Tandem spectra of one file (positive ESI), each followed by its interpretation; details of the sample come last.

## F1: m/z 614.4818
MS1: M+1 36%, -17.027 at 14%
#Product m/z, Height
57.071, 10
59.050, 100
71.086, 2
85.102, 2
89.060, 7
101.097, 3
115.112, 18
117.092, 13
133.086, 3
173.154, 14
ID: C31H68NO10+; most likely C31H64O10 as [M+NH4]+. No structure assigned. Class: Organooxygen compounds. Estimated probability 0.95. It comes off at 17.1 min. CE 30.
Peaks:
- m/z 173.154 C10H21O2+
- m/z 117.092 C6H13O2+
- m/z 115.112 C7H15O+
- m/z 89.060 C4H9O2+
- m/z 59.050 C3H7O+
- m/z 57.071 C4H9+
Possible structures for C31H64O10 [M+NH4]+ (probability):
- CCCCOCC(C)OCC(C)OCC(C)OCC(C)OCC(C)OCC(C)OCC(C)OCC(C)OCC(C)O: 46%
- CCCCOC(C)COC(C)COC(C)COC(C)COC(C)COC(C)COC(C)COC(C)COC(C)CO: 9%
- not listed: 45%

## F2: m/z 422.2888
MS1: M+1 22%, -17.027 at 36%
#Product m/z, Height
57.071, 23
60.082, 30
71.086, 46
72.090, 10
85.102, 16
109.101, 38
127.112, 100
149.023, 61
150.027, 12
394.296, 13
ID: The ion is C24H40NO5+. Estimated probability 0.94. It comes off at 17.1 min. CE 30.
Peaks:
- m/z 394.296 C23H40NO4+ loss of CO
- m/z 149.023 C8H5O3+
- m/z 127.112 C8H15O+
- m/z 109.101 C8H13+
- m/z 85.102 C6H13+
- m/z 71.086 C5H11+
- m/z 57.071 C4H9+

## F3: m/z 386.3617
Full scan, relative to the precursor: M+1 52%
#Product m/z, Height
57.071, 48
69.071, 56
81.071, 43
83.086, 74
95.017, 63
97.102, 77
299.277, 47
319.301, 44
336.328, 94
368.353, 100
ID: The ion is C23H48NO3+. Estimated probability 0.99. It comes off at 17.5 min. CE 30.
Peaks:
- m/z 368.353 C23H46NO2+ loss of H2O
- m/z 336.328 C22H42NO+ loss of CH6O2
- m/z 319.301 C22H39O+ loss of CH9NO2
- m/z 97.102 C7H13+
- m/z 83.086 C6H11+
- m/z 81.071 C6H9+
- m/z 69.071 C5H9+
- m/z 57.071 C4H9+

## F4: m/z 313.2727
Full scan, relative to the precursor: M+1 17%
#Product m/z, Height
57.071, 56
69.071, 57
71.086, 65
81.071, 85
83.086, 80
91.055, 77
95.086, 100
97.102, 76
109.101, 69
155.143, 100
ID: The ion is C19H37O3+. Estimated probability 0.99. It comes off at 17.1 min. CE 30.
Peaks:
- m/z 109.101 C8H13+
- m/z 97.102 C7H13+
- m/z 95.086 C7H11+
- m/z 91.055 C7H7+
- m/z 83.086 C6H11+
- m/z 81.071 C6H9+
- m/z 71.086 C5H11+
- m/z 69.071 C5H9+
- m/z 57.071 C4H9+
Possible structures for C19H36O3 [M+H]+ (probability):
- CCCCCCCCC1OC1CCCCCCCC(=O)OC: 14%
- not listed: 86%

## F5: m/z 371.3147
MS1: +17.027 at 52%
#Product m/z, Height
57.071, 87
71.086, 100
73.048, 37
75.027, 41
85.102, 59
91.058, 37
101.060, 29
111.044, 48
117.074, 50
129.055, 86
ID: C22H43O4+; most likely C22H42O4 as [M+H]+. No structure assigned. Class: Fatty Acyls. Estimated probability 0.98. It comes off at 17.5 min. CE 30.
Peaks:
- m/z 129.055 C6H9O3+
- m/z 111.044 C6H7O2+
- m/z 101.060 C5H9O2+
- m/z 85.102 C6H13+
- m/z 71.086 C5H11+
- m/z 57.071 C4H9+
Possible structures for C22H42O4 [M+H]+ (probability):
- Di(2-ethylhexyl) adipate, CCCCC(CC)COC(=O)CCCCC(=O)OCC(CC)CCCC: 14%
- Dioctyl adipate, CCCCCCCCOC(=O)CCCCC(=O)OCCCCCCCC: 5%
- 6-O-(3-methylbutyl) 1-O-undecyl hexanedioate, CCCCCCCCCCCOC(=O)CCCCC(=O)OCCC(C)C: 4%
- 6-(14-methylpentadecoxy)-6-oxohexanoic acid, CC(C)CCCCCCCCCCCCCOC(=O)CCCCC(=O)O: 4%
- not listed: 73%

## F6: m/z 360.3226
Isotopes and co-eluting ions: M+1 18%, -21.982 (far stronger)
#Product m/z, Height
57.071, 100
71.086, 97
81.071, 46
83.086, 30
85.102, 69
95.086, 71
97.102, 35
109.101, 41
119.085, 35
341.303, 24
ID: The ion is C22H43NNaO+. This ion alone may not settle the call. Estimated probability 0.91. It comes off at 17.1 min. CE 30.
Peaks:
- m/z 119.085 C9H11+
- m/z 109.101 C8H13+
- m/z 97.102 C7H13+
- m/z 95.086 C7H11+
- m/z 85.102 C6H13+
- m/z 83.086 C6H11+
- m/z 81.071 C6H9+
- m/z 71.086 C5H11+
- m/z 57.071 C4H9+

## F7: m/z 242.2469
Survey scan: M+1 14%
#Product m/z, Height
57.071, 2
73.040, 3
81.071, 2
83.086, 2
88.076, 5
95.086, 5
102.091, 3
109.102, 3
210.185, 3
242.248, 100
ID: C15H32NO+; most likely C15H31NO as [M+H]+. No structure assigned. Estimated probability 0.91. It comes off at 17.4 min. CE 30.
Peaks:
- m/z 242.248 C15H32NO+ (precursor)
- m/z 109.102 C8H13+
- m/z 102.091 C5H12NO+
- m/z 95.086 C7H11+
- m/z 88.076 C4H10NO+
- m/z 83.086 C6H11+
- m/z 81.071 C6H9+
- m/z 57.071 C4H9+

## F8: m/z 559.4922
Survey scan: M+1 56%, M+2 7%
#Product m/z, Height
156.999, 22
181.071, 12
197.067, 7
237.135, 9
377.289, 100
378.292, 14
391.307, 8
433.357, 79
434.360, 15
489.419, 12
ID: No confident match or formula. It comes off at 17.1 min. CE 30.

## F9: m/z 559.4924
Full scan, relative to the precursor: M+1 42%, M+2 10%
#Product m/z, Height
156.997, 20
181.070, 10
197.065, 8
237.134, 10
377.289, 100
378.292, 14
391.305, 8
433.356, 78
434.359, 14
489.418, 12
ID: No annotation. It comes off at 17.4 min. CE 30.

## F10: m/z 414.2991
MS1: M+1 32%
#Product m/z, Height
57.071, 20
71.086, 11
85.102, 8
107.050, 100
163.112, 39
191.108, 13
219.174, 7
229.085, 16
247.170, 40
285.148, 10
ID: C26H40NO3+; most likely C26H36O3 as [M+NH4]+. No structure assigned. Estimated probability 0.96. It comes off at 17.5 min. CE 30.
Peaks:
- m/z 247.170 C16H23O2+
- m/z 191.108 C12H15O2+
- m/z 163.112 C11H15O+
- m/z 107.050 C7H7O+
- m/z 85.102 C6H13+
- m/z 71.086 C5H11+
- m/z 57.071 C4H9+

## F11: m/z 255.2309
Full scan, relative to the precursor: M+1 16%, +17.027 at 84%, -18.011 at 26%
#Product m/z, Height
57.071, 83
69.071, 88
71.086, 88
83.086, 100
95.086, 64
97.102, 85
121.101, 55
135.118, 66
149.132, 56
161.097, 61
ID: The ion is C16H31O2+. Class: Fatty Acyls. Estimated probability 1.00. It comes off at 17.4 min. CE 30.
Peaks:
- m/z 135.118 C10H15+
- m/z 121.101 C9H13+
- m/z 97.102 C7H13+
- m/z 95.086 C7H11+
- m/z 83.086 C6H11+
- m/z 71.086 C5H11+
- m/z 69.071 C5H9+
- m/z 57.071 C4H9+

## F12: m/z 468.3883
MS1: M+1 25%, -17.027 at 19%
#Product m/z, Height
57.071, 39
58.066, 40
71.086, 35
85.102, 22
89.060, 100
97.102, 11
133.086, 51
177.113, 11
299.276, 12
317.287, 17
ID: The ion is C24H54NO7+. Class: Organooxygen compounds. Estimated probability 1.00. It comes off at 17.5 min. CE 30.
Peaks:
- m/z 97.102 C7H13+
- m/z 85.102 C6H13+
- m/z 71.086 C5H11+
- m/z 57.071 C4H9+

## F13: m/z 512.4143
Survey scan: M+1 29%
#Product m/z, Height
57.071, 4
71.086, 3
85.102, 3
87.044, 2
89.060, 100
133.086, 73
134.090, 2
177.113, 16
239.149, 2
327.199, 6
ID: C26H58NO8+; most likely C26H54O8 as [M+NH4]+. No structure assigned. Estimated probability 0.93. It comes off at 17.3 min. CE 30.
Peaks:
- m/z 177.113 C8H17O4+
- m/z 133.086 C6H13O3+
- m/z 89.060 C4H9O2+
- m/z 57.071 C4H9+
Possible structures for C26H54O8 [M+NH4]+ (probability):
- Dodecylheptaglycol, CCCCCCCCCCCCOCCOCCOCCOCCOCCOCCOCCO: 32%
- CCCCCCCCCCC(C)OCCOCCOCCOCCOCCOCCOCCO (in silico): 4%
- not listed: 64%

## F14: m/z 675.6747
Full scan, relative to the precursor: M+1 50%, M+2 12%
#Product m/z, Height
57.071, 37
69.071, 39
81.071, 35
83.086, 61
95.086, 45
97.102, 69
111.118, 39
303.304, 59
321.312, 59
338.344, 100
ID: The ion is C44H87N2O2+. Estimated probability 0.99. It comes off at 17.1 min. CE 30.
Peaks:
- m/z 338.344 C22H44NO+
- m/z 111.118 C8H15+
- m/z 97.102 C7H13+
- m/z 95.086 C7H11+
- m/z 83.086 C6H11+
- m/z 81.071 C6H9+
- m/z 69.071 C5H9+
- m/z 57.071 C4H9+

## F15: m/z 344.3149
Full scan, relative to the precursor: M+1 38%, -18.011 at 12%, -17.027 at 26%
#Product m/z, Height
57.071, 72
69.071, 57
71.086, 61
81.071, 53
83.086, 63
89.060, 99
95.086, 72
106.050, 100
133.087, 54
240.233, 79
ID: The ion is C20H42NO3+. Estimated probability 0.98. It comes off at 17.5 min. CE 30.
Peaks:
- m/z 240.233 C15H30NO+
- m/z 106.050 C3H8NO3+
- m/z 95.086 C7H11+
- m/z 83.086 C6H11+
- m/z 81.071 C6H9+
- m/z 71.086 C5H11+
- m/z 69.071 C5H9+
- m/z 57.071 C4H9+

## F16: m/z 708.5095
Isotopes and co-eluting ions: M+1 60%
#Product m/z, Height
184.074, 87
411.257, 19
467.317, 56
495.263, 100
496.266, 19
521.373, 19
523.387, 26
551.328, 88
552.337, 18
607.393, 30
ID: Unknown. It comes off at 17.3 min. CE 30.

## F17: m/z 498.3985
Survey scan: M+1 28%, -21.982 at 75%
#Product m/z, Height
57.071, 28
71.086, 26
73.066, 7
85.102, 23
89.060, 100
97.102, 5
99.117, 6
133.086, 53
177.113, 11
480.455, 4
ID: C25H56NO8+; most likely C25H52O8 as [M+NH4]+. No structure assigned. Estimated probability 0.97. It comes off at 17.1 min. CE 30.
Peaks:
- m/z 177.113 C8H17O4+
- m/z 133.086 C6H13O3+
- m/z 99.117 C7H15+
- m/z 97.102 C7H13+
- m/z 89.060 C4H9O2+
- m/z 85.102 C6H13+
- m/z 73.066 C4H9O+
- m/z 71.086 C5H11+
- m/z 57.071 C4H9+
Possible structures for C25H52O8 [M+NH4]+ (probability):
- CCCCCCCCCCCOCCOCCOCCOCCOCCOCCOCCO: 47%
- not listed: 53%

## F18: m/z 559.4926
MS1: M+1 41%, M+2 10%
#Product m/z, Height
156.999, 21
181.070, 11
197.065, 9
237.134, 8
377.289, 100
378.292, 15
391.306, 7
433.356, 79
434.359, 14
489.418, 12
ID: No confident match or formula. It comes off at 17.3 min. CE 30.

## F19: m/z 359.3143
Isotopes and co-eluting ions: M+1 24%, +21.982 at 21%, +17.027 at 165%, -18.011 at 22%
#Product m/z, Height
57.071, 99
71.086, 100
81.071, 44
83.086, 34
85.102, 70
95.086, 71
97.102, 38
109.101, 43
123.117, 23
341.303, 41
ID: C21H42O4, seen as [M+H]+: MG 18:0. It comes off at 17.1 min. CE 30.
Peaks:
- m/z 123.117 C9H15+
- m/z 109.101 C8H13+
- m/z 97.102 C7H13+
- m/z 95.086 C7H11+
- m/z 85.102 C6H13+
- m/z 83.086 C6H11+
- m/z 81.071 C6H9+
- m/z 71.086 C5H11+
- m/z 57.071 C4H9+

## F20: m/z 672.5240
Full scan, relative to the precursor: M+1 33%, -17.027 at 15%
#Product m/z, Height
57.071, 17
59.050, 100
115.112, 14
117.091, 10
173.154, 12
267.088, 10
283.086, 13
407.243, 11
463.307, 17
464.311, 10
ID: C34H74NO11+; most likely C34H70O11 as [M+NH4]+. No structure assigned. Estimated probability 0.95. It comes off at 17.4 min. CE 30.
Peaks:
- m/z 173.154 C10H21O2+
- m/z 117.091 C6H13O2+
- m/z 115.112 C7H15O+
- m/z 59.050 C3H7O+
- m/z 57.071 C4H9+
Possible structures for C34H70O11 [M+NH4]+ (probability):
- CCCCOC(C)COC(C)COC(C)COC(C)COC(C)COC(C)COC(C)COC(C)COC(C)COC(C)CO: 11%
- CCCCOCC(C)OCC(C)OCC(C)OCC(C)OCC(C)OCC(C)OCC(C)OCC(C)OCC(C)OCC(C)O (in silico): 7%
- not listed: 82%

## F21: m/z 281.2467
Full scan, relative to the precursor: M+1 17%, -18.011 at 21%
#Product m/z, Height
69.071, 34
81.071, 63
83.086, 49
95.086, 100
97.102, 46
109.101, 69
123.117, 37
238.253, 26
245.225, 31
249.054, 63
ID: The ion is C18H33O2+. Estimated probability 1.00. It comes off at 17.3 min. CE 30.
Peaks:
- m/z 123.117 C9H15+
- m/z 109.101 C8H13+
- m/z 97.102 C7H13+
- m/z 95.086 C7H11+
- m/z 83.086 C6H11+
- m/z 81.071 C6H9+
- m/z 69.071 C5H9+

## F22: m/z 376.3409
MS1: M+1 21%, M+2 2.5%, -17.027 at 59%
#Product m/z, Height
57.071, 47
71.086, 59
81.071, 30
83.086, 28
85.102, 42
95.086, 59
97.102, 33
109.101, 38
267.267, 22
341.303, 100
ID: C21H42O4, seen as [M+NH4]+: MG 18:0. It comes off at 17.2 min. CE 30.
Peaks:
- m/z 109.101 C8H13+
- m/z 97.102 C7H13+
- m/z 95.086 C7H11+
- m/z 85.102 C6H13+
- m/z 83.086 C6H11+
- m/z 81.071 C6H9+
- m/z 71.086 C5H11+

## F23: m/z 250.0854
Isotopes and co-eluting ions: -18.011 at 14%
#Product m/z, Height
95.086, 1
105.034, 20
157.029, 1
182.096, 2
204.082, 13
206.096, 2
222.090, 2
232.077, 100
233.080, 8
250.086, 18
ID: The ion is C16H12NO2+. Estimated probability 1.00. It comes off at 17.2 min. CE 30.
Peaks:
- m/z 250.086 C16H12NO2+ (precursor)
- m/z 232.077 C16H10NO+ loss of H2O
- m/z 204.082 C15H10N+ loss of CH2O2
- m/z 105.034 C7H5O+

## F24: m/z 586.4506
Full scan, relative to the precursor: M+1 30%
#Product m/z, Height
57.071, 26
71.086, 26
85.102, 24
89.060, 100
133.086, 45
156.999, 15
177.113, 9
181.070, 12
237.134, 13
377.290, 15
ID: C29H64NO10+; most likely C29H60O10 as [M+NH4]+. No structure assigned. Estimated probability 0.93. It comes off at 17.1 min. CE 30.
Peaks:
- m/z 237.134 C10H21O6+
- m/z 177.113 C8H17O4+
- m/z 156.999 C2H5O8+
- m/z 133.086 C6H13O3+
- m/z 89.060 C4H9O2+
- m/z 85.102 C6H13+
- m/z 71.086 C5H11+
- m/z 57.071 C4H9+
Possible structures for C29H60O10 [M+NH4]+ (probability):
- CCCCCCCCCCCOCCOCCOCCOCCOCCOCCOCCOCCOCCO: 52%
- not listed: 48%

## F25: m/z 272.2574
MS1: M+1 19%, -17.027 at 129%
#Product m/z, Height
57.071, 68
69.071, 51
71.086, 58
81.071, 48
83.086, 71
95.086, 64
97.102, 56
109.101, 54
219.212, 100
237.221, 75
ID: The ion is C16H34NO2+. Estimated probability 1.00. It comes off at 17.7 min. CE 30.
Peaks:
- m/z 219.212 C16H27+ loss of 2 H2O + NH3
- m/z 109.101 C8H13+
- m/z 97.102 C7H13+
- m/z 95.086 C7H11+
- m/z 83.086 C6H11+
- m/z 81.071 C6H9+
- m/z 71.086 C5H11+
- m/z 69.071 C5H9+
- m/z 57.071 C4H9+

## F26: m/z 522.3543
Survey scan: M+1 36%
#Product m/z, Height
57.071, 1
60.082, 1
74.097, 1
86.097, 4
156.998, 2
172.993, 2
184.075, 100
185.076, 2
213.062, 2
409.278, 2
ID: The ion is C26H53NO7P+. Estimated probability 1.00. It comes off at 17.5 min. CE 30.
Peaks:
- m/z 184.075 C5H15NO4P+
- m/z 86.097 C5H12N+

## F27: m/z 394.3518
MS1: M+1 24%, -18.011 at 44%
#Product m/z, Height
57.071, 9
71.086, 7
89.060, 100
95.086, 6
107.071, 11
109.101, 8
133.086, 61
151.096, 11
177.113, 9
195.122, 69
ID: C21H48NO5+; most likely C21H44O5 as [M+NH4]+. No structure assigned. Class: Organooxygen compounds. Estimated probability 0.96. It comes off at 17.7 min. CE 30.
Peaks:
- m/z 151.096 C6H15O4+
- m/z 109.101 C8H13+
- m/z 107.071 C4H11O3+
- m/z 95.086 C7H11+
- m/z 71.086 C5H11+
- m/z 57.071 C4H9+
Possible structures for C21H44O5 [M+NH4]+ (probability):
- 2-[2-[2-(2-tridecoxyethoxy)ethoxy]ethoxy]ethanol, CCCCCCCCCCCCCOCCOCCOCCOCCO: 13%
- 2-[2-[2-(2-tridecan-7-yloxyethoxy)ethoxy]ethoxy]ethanol, CCCCCCC(CCCCCC)OCCOCCOCCOCCO: 6%
- CCCCCCCCCCCC(C)OCCOCCOCCOCCO (in silico): 4%
- not listed: 77%

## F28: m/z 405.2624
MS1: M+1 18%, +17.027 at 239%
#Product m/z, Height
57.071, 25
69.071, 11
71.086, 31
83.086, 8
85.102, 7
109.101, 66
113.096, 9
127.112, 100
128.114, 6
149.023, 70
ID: C24H37O5+; most likely C24H36O5 as [M+H]+. No structure assigned. Estimated probability 0.96. It comes off at 17.1 min. CE 30.
Peaks:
- m/z 149.023 C8H5O3+
- m/z 127.112 C8H15O+
- m/z 113.096 C7H13O+
- m/z 109.101 C8H13+
- m/z 85.102 C6H13+
- m/z 83.086 C6H11+
- m/z 71.086 C5H11+
- m/z 69.071 C5H9+
- m/z 57.071 C4H9+

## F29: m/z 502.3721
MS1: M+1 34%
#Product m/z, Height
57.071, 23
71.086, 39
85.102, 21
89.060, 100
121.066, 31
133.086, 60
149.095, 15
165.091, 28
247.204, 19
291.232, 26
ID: C27H52NO7+; most likely C27H48O7 as [M+NH4]+. No structure assigned. Estimated probability 0.91. It comes off at 17.1 min. CE 30.
Peaks:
- m/z 165.091 C10H13O2+
- m/z 121.066 C8H9O+
- m/z 85.102 C6H13+
- m/z 71.086 C5H11+
- m/z 57.071 C4H9+
Possible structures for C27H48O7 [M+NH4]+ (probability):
- CCCCCCC(C)(C)c1ccc(OCCOCCOCCOCCOCCOCCO)cc1: 21%
- CCCCCCCCCc1ccc(OCCOCCOCCOCCOCCOCCO)cc1: 14%
- not listed: 65%

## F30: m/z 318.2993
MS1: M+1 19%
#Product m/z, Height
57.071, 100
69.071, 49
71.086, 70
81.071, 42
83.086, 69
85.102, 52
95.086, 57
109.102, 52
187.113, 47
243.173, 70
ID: C18H40NO3+; most likely C18H36O3 as [M+NH4]+. No structure assigned. Estimated probability 0.95. It comes off at 17.3 min. CE 30.
Peaks:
- m/z 109.102 C8H13+
- m/z 95.086 C7H11+
- m/z 85.102 C6H13+
- m/z 83.086 C6H11+
- m/z 81.071 C6H9+
- m/z 71.086 C5H11+
- m/z 69.071 C5H9+
- m/z 57.071 C4H9+

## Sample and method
Organism or sample type: Homo sapiens
Acquired on: Agilent 6545 QTOF
Preparation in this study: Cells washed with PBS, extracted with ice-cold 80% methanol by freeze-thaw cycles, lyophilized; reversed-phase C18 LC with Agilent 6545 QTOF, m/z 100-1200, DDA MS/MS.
This injection: strain: MDA-MB-231; extract: 80% methanol; genotype: KDM2B knockdown (shKDM2B); material: breast cancer cells; chromatography: Reversed phase; Agilent InfityLab Poroshell 120 SB-C18 (100 x 2.1mm, 2.7um)
Title: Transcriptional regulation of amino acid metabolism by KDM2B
